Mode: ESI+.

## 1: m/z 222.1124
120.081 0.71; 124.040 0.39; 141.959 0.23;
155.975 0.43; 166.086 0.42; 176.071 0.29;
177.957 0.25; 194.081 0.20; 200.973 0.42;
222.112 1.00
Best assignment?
Ion formula C12H16NO3+; adduct and structure open. tR 52 s.
Peak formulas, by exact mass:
  222.112 C12H16NO3+ precursor
  194.081 C10H12NO3+ (C2H4 lost)
  176.071 C10H10NO2+ (C2H6O lost)
  166.086 C9H12NO2+ (C3H4O lost)
  124.040 C6H6NO2+ (C6H10O lost)
  120.081 C8H10N+

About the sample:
Sample origin: Homo sapiens
Mass spectrometer: Q Exactive
Preparation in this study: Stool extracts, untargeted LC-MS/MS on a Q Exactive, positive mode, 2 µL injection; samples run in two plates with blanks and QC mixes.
Method: positive mode, Q Exactive
Material: stool
Clinical group: schizophrenia
Title: Schizophrenia and aging study
Repository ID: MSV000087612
